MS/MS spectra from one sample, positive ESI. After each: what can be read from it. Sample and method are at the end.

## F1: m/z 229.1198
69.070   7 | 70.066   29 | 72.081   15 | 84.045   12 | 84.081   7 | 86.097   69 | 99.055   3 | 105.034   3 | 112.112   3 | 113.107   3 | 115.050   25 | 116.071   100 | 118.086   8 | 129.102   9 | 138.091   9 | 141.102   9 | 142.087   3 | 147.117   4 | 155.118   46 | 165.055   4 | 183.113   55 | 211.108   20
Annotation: Peaks explained: 116.071 C5H10NO2+, 86.097 C5H12N+. Ion C10H17N2O4+, likely [M+H]+ of C10H16N2O4; structure open. Estimated probability 0.94. Retention 53 s.

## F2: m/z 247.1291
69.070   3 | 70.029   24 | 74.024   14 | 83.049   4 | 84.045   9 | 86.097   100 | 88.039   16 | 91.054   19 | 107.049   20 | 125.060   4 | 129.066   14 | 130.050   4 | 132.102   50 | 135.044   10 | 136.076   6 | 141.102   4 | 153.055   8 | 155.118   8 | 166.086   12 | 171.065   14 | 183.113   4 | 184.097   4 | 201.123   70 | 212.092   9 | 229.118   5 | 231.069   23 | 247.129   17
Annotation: Fragment formulas: 201.123 C9H17N2O3+, 132.102 C6H14NO2+, 86.097 C5H12N+, 70.029 C3H4NO+. Ion C10H19N2O5+, likely [M+H]+ of C10H18N2O5; structure open. Estimated probability 0.94. Retention 58 s.
Ranked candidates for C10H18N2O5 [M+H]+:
beta-Aspartylleucine, CC(C)CC(NC(=O)CC(N)C(=O)O)C(=O)O 43%
Asp-Ile, CCC(C)C(NC(=O)C(N)CC(=O)O)C(=O)O 3%
other 54%

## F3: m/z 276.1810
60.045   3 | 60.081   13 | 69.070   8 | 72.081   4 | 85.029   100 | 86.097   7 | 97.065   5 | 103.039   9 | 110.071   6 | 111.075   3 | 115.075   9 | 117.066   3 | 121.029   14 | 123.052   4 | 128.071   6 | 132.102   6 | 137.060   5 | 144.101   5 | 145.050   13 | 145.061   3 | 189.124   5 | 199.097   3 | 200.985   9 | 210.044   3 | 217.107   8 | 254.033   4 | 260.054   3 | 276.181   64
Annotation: Assigned ions: 145.050 C6H9O4+, 121.029 C7H5O2+, 85.029 C4H5O2+. [M+H]+ of CAR 6:0;O, C13H25NO5 (rule-based lipid annotation). Retention 47 s.

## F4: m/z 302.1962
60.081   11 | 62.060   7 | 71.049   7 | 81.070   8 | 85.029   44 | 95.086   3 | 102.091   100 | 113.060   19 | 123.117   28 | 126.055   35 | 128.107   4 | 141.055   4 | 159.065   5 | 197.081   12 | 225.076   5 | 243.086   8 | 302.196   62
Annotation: Fragments: 126.055 C6H8NO2+, 102.091 C5H12NO+, 85.029 C4H5O2+. acylcarnitine; CAR 8:1;O; C15H27NO5; [M+H]+. Retention 50 s.

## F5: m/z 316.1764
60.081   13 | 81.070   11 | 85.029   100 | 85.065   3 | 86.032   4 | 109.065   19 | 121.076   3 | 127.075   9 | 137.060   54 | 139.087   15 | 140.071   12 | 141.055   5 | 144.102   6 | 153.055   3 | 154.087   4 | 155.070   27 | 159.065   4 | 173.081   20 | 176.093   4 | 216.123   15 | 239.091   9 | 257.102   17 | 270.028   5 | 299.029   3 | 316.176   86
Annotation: Main product ions: 155.070 C8H11O3+, 137.060 C8H9O2+, 85.029 C4H5O2+. acylcarnitine; CAR 8:2;O2; C15H25NO6; [M+H]+. Only the carbons, unsaturation and extra oxygens of the chain are known. Retention 55 s.

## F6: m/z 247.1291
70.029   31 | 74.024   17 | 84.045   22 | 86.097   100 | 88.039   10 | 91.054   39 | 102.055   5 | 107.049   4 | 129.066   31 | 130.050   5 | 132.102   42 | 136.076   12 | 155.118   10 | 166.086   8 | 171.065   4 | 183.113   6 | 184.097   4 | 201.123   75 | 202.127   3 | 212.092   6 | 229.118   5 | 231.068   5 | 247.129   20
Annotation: Fragments: 201.123 C9H17N2O3+, 132.102 C6H14NO2+, 129.066 C5H9N2O2+, 91.054 C7H7+, 86.097 C5H12N+, 70.029 C3H4NO+. Ion C10H19N2O5+, likely [M+H]+ of C10H18N2O5; structure open. Estimated probability 1.00. Retention 37 s.
Ranked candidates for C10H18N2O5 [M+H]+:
Asp-Ile, CCC(C)C(NC(=O)C(N)CC(=O)O)C(=O)O 7%
beta-Asp-Ile, CCC(C)C(NC(=O)CC(N)C(=O)O)C(=O)O 3%
beta-Aspartylleucine, CC(C)CC(NC(=O)CC(N)C(=O)O)C(=O)O 3%
other 87%

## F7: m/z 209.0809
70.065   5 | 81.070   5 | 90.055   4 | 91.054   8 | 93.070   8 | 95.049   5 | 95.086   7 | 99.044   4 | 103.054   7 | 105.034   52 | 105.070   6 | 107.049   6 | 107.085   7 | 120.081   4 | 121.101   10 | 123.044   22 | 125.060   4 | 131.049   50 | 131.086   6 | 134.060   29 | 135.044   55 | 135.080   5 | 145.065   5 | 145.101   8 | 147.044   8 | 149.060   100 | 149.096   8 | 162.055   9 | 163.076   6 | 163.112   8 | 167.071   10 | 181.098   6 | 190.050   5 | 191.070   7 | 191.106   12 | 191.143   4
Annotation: Assigned ions: 149.060 C9H9O2+, 135.044 C8H7O2+, 105.034 C7H5O+. The ion is C11H13O4+. Estimated probability 0.92. Retention 26 s.

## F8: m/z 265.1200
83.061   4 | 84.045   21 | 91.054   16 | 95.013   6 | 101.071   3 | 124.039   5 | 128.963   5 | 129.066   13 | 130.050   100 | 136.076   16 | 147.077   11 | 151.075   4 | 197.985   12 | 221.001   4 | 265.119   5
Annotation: Peaks explained: 136.076 C8H10NO+, 130.050 C5H8NO3+, 91.054 C7H7+, 84.045 C4H6NO+. Best structure, with high confidence: Phenylacetylglutamine, NC(=O)CCC(NC(=O)Cc1ccccc1)C(=O)O (C13H16N2O4, [M+H]+). Estimated probability 0.94. Retention 39 s.
Ranked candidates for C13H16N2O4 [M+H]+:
Phenylacetylglutamine, NC(=O)CCC(NC(=O)Cc1ccccc1)C(=O)O 94%
other 6%

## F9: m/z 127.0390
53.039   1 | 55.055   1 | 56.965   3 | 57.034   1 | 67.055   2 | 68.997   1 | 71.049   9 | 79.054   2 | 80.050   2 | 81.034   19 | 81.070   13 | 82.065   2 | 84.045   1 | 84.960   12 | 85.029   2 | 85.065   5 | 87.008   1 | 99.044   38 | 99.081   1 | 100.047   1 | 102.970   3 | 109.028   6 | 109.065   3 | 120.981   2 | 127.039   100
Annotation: Main product ions: 99.044 C5H7O2+, 81.034 C5H5O+, 71.049 C4H7O+. The ion is C6H7O3+. Estimated probability 1.00. Retention 57 s.

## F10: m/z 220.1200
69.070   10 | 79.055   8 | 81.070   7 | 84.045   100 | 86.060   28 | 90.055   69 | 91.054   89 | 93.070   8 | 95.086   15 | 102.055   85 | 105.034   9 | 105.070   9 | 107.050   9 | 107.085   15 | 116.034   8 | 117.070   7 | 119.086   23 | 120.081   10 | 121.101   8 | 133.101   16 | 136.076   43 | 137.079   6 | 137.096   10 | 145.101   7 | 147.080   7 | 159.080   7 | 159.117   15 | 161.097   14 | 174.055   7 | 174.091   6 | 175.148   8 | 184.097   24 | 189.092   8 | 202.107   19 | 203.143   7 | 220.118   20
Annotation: Fragments: 102.055 C4H8NO2+, 91.054 C7H7+, 84.045 C4H6NO+. The ion is C9H18NO5+. Estimated probability 0.92. Retention 28 s.

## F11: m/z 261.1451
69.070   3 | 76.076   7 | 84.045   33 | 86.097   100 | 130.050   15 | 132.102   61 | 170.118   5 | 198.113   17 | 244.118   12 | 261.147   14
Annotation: Peaks explained: 132.102 C6H14NO2+, 86.097 C5H12N+. Putatively gamma-Glutamylleucine (C11H20N2O5, [M+H]+): CC(C)CC(NC(=O)CCC(N)C(=O)O)C(=O)O Stereochemistry is not determined. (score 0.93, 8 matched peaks). Retention 48 s.

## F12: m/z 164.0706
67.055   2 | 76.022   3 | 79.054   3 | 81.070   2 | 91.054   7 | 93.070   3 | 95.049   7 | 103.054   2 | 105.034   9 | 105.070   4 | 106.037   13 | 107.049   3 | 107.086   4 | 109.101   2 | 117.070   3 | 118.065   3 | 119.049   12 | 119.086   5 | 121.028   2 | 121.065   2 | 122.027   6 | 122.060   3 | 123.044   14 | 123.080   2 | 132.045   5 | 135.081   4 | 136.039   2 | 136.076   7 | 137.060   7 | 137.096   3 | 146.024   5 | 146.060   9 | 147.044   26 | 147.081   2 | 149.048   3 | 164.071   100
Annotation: Main product ions: 147.044 C9H7O2+, 123.044 C7H7O2+, 119.049 C8H7O+, 105.034 C7H5O+. The ion is C9H10NO2+. Estimated probability 1.00. Retention 25 s.

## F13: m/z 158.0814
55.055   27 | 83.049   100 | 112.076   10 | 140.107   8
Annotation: Fragments: 112.076 C6H10NO+, 83.049 C5H7O+, 55.055 C4H7+. The ion is C7H12NO3+. Estimated probability 1.00. Retention 56 s.

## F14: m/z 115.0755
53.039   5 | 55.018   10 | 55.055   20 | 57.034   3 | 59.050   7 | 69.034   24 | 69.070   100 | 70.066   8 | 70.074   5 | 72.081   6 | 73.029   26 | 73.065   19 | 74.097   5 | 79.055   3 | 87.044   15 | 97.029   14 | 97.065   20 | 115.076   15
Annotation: Ion C6H11O2+, likely [M+H]+ of C6H10O2; structure open. Estimated probability 0.98. Retention 31 s.
Ranked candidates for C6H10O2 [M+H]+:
4-Methyl-2-pentenoic acid, CC(C)C=CC(=O)O 5%
2-Hexenoic acid, CCCC=CC(=O)O 4%
5-Hexanolide, CC1CCCC(=O)O1 4%
other 87%

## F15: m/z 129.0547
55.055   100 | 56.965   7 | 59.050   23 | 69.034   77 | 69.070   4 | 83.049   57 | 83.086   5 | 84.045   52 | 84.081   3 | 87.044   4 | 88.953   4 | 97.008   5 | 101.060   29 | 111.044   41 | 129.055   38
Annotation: Fragments: 111.044 C6H7O2+, 101.060 C5H9O2+, 83.049 C5H7O+, 69.034 C4H5O+, 59.050 C3H7O+, 55.055 C4H7+. The ion is C6H9O3+. May be an in-source fragment. Estimated probability 1.00. Retention 52 s.

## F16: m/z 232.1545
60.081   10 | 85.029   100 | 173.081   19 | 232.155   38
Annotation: Peaks explained: 173.081 C8H13O4+, 85.029 C4H5O2+, 60.081 C3H10N+. Fragments are those of a acylcarnitine. Mass fits CAR 4:0, C11H21NO4, as [M+H]+. Retention 45 s.

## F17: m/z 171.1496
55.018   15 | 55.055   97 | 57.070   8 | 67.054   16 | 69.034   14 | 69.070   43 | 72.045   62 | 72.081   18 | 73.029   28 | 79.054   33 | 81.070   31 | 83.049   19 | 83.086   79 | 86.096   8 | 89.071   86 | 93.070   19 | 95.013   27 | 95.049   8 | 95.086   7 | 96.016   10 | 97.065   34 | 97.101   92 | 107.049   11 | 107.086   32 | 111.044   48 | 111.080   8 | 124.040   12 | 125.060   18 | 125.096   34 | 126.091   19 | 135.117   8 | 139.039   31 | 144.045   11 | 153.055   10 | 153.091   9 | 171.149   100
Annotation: Assigned ions: 97.101 C7H13+, 89.071 C3H9N2O+, 55.055 C4H7+. The ion is C9H19N2O+. Estimated probability 0.99. Retention 27 s.

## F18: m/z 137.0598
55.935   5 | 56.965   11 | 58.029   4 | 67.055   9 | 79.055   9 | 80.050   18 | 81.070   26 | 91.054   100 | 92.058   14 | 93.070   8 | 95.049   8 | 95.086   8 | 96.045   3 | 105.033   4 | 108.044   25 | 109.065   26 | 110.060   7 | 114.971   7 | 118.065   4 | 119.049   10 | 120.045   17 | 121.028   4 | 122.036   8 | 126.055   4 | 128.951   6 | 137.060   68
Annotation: Assigned ions: 119.049 C8H7O+, 109.065 C7H9O+, 91.054 C7H7+, 81.070 C6H9+, 79.055 C6H7+, 67.055 C5H7+. The ion is C8H9O2+. May be an in-source fragment. Estimated probability 1.00. Retention 52 s.

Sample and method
Organism: Homo sapiens
Instrument: Q Exactive
Preparation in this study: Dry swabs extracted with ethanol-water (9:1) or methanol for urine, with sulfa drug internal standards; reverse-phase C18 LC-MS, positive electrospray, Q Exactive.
Run details: clinical group: healthy; material: urine; method: C18 positive ESI, Q Exactive; extract: methanol
Dataset: Amerindians UrbanizationGradient
